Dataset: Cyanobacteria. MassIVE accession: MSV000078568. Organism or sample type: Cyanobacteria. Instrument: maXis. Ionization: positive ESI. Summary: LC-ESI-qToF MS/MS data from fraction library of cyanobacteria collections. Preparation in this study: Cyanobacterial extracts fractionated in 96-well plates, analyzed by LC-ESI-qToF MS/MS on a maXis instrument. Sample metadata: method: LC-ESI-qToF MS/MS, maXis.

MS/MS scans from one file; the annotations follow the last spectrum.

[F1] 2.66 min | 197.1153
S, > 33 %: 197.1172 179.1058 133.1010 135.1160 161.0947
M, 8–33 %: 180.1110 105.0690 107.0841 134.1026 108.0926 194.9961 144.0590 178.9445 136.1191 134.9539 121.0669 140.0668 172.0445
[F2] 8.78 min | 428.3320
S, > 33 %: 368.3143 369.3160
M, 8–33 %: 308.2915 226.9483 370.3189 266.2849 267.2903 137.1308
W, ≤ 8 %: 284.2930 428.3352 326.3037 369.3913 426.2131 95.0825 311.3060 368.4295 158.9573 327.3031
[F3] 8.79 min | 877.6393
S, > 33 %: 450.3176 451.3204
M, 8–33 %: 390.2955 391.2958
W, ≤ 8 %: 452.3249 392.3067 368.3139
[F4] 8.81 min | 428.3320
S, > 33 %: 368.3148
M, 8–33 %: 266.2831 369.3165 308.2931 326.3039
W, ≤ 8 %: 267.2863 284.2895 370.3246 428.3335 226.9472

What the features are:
F1 (197.1153): The ion is C11H17O3+.
Chance of each structure for C11H16O3 [M+H]+: Loliolide, CC1(C)CC(O)CC2(C)OC(=O)C=C12: 0.30; other: 0.70
Peak formulas, by exact mass: m/z 197.1172 C11H17O3+ precursor; m/z 179.1058 C11H15O2+ loss of H2O; m/z 161.0947 C11H13O+ loss of 2 H2O; m/z 135.1160 C10H15+ loss of CH2O3; m/z 133.1010 C10H13+ loss of CH2O2 + H2O; m/z 107.0841 C8H11+ loss of C3H6O3; m/z 105.0690 C8H9+ loss of C3H8O3
F2 (428.3320): Ion C24H46NO5+, likely [M+H]+ of C24H45NO5; structure open.
Chance of each structure for C24H45NO5 [M+H]+: [(2S,3R)-2-acetamido-3-acetyloxyoctadecyl] acetate, CCCCCCCCCCCCCCCC(OC(C)=O)C(COC(C)=O)NC(C)=O: 0.41; [2-acetamido-2-(acetyloxymethyl)heptadecyl] acetate, CCCCCCCCCCCCCCCC(COC(C)=O)(COC(C)=O)NC(C)=O: 0.08; CC(=O)NC(CCC(C)CCCC(C)CCCC(C)C)(COC(C)=O)COC(C)=O: 0.06; other: 0.45
Peak formulas, by exact mass: m/z 428.3352 C24H46NO5+ precursor; m/z 368.3143 C22H42NO3+ loss of C2H4O2; m/z 326.3037 C20H40NO2+; m/z 308.2915 C20H38NO+; m/z 284.2930 C18H38NO+; m/z 266.2849 C18H36N+; m/z 137.1308 C10H17+
F3 (877.6393): The ion is C48H90N2NaO10+.
F4 (428.3320): Ion C24H46NO5+, likely [M+H]+ of C24H45NO5; structure open.
Chance of each structure for C24H45NO5 [M+H]+: [(2S,3R)-2-acetamido-3-acetyloxyoctadecyl] acetate, CCCCCCCCCCCCCCCC(OC(C)=O)C(COC(C)=O)NC(C)=O: 0.41; [2-acetamido-2-(acetyloxymethyl)heptadecyl] acetate, CCCCCCCCCCCCCCCC(COC(C)=O)(COC(C)=O)NC(C)=O: 0.08; CC(=O)NC(CCC(C)CCCC(C)CCCC(C)C)(COC(C)=O)COC(C)=O: 0.06; other: 0.45
Peak formulas, by exact mass: m/z 428.3335 C24H46NO5+ precursor; m/z 368.3148 C22H42NO3+ loss of C2H4O2; m/z 326.3039 C20H40NO2+; m/z 308.2931 C20H38NO+; m/z 266.2831 C18H36N+
